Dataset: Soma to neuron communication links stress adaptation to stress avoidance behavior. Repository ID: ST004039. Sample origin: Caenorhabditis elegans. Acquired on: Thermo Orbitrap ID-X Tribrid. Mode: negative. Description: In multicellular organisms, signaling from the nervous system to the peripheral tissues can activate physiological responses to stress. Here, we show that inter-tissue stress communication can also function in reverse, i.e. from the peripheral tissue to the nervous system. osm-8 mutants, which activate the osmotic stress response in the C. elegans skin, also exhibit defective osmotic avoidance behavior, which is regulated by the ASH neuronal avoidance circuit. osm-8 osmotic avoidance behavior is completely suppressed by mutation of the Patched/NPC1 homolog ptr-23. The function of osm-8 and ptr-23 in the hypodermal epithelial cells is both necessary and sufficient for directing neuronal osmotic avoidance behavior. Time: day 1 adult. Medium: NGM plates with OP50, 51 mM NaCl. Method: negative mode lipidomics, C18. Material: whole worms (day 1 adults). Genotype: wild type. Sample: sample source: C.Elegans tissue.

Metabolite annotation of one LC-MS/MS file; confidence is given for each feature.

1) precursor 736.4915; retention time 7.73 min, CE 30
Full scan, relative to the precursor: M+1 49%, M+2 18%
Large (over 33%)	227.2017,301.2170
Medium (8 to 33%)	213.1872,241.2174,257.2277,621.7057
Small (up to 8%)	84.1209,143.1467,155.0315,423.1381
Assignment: C41H71NO8P-; most likely C41H72NO8P as [M-H]-. No structure assigned. Likely class: Glycerophospholipids.
Structure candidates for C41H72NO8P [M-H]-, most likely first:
CCC=CCC=CCC=CCC=CCC=CCCCC(=O)OCC(COP(=O)(O)OCCN(C)C)OC(=O)CCCCCCCCCCCCC 0.15
CCC=CCC=CCC=CCC=CCC=CCCCC(=O)OC(COC(=O)CCCCCCCCCCCCC)COP(=O)(O)OCCN(C)C 0.14
none of these 0.71

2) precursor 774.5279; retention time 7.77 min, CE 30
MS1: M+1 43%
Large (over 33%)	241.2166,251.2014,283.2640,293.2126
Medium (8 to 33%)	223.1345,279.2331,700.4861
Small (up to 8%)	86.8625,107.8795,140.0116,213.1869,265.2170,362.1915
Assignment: Ion formula C41H77NO10P-; adduct and structure open. Likely class: Glycerophospholipids.

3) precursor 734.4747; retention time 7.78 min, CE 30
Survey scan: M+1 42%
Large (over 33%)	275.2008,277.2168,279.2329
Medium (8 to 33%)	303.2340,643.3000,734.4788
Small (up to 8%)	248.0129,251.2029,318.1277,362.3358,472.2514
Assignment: C41H69NO8P-; most likely C41H70NO8P as [M-H]-. No structure assigned. Likely class: Glycerophospholipids.

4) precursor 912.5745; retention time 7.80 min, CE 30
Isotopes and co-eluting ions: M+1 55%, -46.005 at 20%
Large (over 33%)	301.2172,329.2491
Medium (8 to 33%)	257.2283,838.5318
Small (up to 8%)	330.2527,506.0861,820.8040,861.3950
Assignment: Ion formula C52H83NO10P-; adduct and structure open. Likely class: Glycerophospholipids.

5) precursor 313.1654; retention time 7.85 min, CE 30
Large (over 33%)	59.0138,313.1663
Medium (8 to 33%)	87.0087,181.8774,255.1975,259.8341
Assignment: Ion formula C16H25O6-; adduct and structure open.

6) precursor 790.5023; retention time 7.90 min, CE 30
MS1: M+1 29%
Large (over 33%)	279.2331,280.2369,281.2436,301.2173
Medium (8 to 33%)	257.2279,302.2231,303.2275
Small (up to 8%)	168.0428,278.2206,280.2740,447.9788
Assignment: Unknown.

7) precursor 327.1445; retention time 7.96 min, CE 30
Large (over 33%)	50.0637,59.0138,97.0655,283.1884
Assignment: Ion formula C16H23O7-; adduct and structure open.

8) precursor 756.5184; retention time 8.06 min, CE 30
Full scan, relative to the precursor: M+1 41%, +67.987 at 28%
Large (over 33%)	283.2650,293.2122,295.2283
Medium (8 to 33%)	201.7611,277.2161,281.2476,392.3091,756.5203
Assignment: Lipid PE 36:3;O (C41H76NO9P, [M-H]-); chains and positions are not fixed.

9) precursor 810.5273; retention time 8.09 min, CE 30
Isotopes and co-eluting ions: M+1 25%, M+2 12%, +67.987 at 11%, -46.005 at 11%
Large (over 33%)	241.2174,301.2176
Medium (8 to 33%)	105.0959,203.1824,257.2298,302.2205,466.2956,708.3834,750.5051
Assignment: Level 3: PC 15:0_20:5 | C43H76NO8P | [M+HCOO]-.

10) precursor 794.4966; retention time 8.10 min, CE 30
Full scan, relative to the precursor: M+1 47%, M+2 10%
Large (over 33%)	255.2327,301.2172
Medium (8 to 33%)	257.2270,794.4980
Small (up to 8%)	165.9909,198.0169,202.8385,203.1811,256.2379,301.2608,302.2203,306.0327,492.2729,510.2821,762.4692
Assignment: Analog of PE 36:5; mass difference +58.0055, +C2H2O2. Formula C43H74NO10P, [M-H]-.

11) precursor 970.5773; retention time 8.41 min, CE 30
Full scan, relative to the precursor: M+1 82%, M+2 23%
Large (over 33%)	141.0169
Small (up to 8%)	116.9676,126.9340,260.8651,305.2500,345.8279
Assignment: No confident match or formula.

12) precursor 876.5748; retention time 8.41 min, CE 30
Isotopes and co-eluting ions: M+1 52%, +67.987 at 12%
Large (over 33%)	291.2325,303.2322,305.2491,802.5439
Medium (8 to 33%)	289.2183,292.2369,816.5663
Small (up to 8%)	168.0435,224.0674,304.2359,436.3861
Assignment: Ion formula C49H83NO10P-; adduct and structure open. Likely class: Glycerophospholipids.

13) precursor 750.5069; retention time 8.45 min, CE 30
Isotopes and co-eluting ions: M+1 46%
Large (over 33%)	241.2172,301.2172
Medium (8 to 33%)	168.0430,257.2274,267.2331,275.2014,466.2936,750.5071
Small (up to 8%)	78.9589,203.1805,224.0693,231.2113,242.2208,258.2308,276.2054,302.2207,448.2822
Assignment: Ion formula C42H73NO8P-; adduct and structure open. Likely class: Glycerophospholipids.

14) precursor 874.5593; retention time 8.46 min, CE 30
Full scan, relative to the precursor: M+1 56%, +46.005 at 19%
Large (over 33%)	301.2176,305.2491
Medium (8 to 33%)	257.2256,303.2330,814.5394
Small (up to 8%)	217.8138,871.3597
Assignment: PC 40:8, C48H80NO8P, [M+HCOO]-; phosphatidylcholine by its class-specific fragments.

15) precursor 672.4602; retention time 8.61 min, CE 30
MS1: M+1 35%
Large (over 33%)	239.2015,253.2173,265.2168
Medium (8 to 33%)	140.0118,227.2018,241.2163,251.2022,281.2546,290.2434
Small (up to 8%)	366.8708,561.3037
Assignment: PE 31:2, C36H68NO8P, [M-H]-; phosphatidylethanolamine by its class-specific fragments.

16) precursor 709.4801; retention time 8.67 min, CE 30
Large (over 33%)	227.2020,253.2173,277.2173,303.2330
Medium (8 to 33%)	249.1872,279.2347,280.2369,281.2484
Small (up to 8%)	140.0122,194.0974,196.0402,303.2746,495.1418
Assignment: C40H70O8P-; most likely C40H71O8P as [M-H]-. No structure assigned. Likely class: Glycerophospholipids.
Structure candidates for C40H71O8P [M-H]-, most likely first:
CCC=CCC=CCC=CCCCCCCCC(=O)OC(COC(=O)CCCCCCCC=CCCCCCCCC)COP(=O)(O)OC 0.10
CCC=CCC=CCC=CCCCCCCCC(=O)OC(COC(=O)CCCCCCCC=CCCCCCCC)COP(=O)(O)OCC 0.03
none of these 0.87

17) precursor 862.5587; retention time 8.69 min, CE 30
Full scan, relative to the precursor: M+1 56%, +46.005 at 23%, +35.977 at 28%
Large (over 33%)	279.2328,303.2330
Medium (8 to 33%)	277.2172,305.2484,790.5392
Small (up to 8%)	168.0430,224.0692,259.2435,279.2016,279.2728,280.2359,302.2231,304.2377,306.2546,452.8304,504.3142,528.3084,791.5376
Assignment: C48H81NO10P-; most likely C46H78NO8P as [M+CH3COO]-. No structure assigned. Likely class: Glycerophospholipids.

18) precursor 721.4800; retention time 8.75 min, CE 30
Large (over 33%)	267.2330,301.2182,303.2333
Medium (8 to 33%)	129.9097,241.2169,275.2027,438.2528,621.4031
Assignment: C41H70O8P-; most likely C41H71O8P as [M-H]-. No structure assigned. Likely class: Glycerophospholipids.
Structure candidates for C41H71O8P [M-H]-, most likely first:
CCC=CCC=CCC=CCC=CCCCCCCC(=O)OC(COC(=O)CCCCCCCC=CCCCCCCC)COP(=O)(O)OC 0.46
CCC=CCC=CCC=CCC=CCCCCC(=O)OC(COC(=O)CCCCCCCC=CCCCCCCCC)COP(=O)(O)OCC 0.03
none of these 0.51

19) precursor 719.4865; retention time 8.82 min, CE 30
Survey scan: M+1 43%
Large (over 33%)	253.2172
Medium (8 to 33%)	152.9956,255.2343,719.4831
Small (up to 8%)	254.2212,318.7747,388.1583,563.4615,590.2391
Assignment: [M-H]- of PG 16:0_16:1, C38H73O10P (rule-based lipid annotation).

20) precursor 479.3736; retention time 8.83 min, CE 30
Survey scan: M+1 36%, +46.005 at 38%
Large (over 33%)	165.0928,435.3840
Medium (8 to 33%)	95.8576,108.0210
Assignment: C29H51O5-; most likely C29H52O5 as [M-H]-. No structure assigned.

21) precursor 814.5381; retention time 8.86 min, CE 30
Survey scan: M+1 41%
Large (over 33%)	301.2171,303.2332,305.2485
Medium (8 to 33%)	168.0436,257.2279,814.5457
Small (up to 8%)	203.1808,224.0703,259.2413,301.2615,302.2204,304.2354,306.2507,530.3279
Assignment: C47H77NO8P-; most likely C47H78NO8P as [M-H]-. No structure assigned. Likely class: Glycerophospholipids.
Structure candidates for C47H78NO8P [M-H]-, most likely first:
CCC=CCC=CCC=CCC=CCC=CCCCC(=O)OC(COC(=O)CCCCCCC=CCC=CCC=CCCCCC)COP(=O)(O)OCCN(C)C 0.44
none of these 0.56

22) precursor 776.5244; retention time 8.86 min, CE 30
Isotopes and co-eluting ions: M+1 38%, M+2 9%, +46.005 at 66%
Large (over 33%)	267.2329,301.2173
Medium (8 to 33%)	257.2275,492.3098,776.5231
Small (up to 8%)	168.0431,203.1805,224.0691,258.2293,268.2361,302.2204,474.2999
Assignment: C44H75NO8P-; most likely C44H76NO8P as [M-H]-. No structure assigned. Likely class: Glycerophospholipids.
Structure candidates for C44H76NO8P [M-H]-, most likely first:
CCC=CCC=CCC=CCC=CCC=CCCCC(=O)OC(COC(=O)CCCCCCCC=CCCCCCCC)COP(=O)(O)OCCN(C)C (in silico) 0.13
CCC=CCC=CCC=CCC=CCC=CCCCC(=O)OCC(COP(=O)(O)OCCN(C)C)OC(=O)CCCCCCCC=CCCCCCCC (in silico) 0.03
none of these 0.84

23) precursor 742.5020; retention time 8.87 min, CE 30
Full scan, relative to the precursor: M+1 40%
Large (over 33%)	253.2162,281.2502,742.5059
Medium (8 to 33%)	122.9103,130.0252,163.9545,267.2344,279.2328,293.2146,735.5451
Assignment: Unassigned.

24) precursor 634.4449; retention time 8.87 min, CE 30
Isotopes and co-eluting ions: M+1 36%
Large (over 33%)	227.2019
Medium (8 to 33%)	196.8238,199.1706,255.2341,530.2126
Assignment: C33H65NO8P-; most likely C33H66NO8P as [M-H]-. No structure assigned. Likely class: Glycerophospholipids.

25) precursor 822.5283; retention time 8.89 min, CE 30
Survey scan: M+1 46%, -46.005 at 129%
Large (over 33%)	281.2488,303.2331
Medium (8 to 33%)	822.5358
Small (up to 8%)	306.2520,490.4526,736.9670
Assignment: Ion formula C45H77NO10P-; adduct and structure open. Likely class: Glycerophospholipids.

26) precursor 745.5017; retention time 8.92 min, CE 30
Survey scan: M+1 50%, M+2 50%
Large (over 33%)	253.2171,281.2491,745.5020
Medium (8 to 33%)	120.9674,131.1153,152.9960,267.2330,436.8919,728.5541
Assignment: Fragments are those of a phosphatidylglycerol (or its isomer BMP). Mass fits PG 34:2, C40H75O10P, as [M-H]-.

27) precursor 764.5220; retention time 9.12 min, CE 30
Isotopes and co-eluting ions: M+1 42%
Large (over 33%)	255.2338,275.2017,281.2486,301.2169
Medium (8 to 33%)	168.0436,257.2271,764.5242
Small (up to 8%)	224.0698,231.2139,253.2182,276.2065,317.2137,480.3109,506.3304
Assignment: C43H75NO8P-; most likely C43H76NO8P as [M-H]-. No structure assigned. Likely class: Glycerophospholipids.
Structure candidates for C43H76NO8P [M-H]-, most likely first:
CCC=CCC=CCC=CCC=CCCCCC(=O)OC(COC(=O)CCCCCCCCCC=CCCCCCC)COP(=O)(O)OCCN(C)C 0.30
none of these 0.70

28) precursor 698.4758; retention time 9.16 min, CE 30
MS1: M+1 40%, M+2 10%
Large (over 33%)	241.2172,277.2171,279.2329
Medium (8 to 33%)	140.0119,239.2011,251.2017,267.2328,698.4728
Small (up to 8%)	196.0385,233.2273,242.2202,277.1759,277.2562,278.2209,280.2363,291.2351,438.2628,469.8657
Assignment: Lipid: PE 33:3 (C38H70NO8P, [M-H]-).

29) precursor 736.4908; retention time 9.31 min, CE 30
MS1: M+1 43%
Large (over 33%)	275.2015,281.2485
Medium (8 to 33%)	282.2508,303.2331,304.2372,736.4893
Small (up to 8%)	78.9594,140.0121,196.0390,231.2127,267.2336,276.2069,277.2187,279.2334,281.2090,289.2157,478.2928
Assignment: PE 18:1_18:4, C41H72NO8P, [M-H]-; phosphatidylethanolamine by its class-specific fragments.
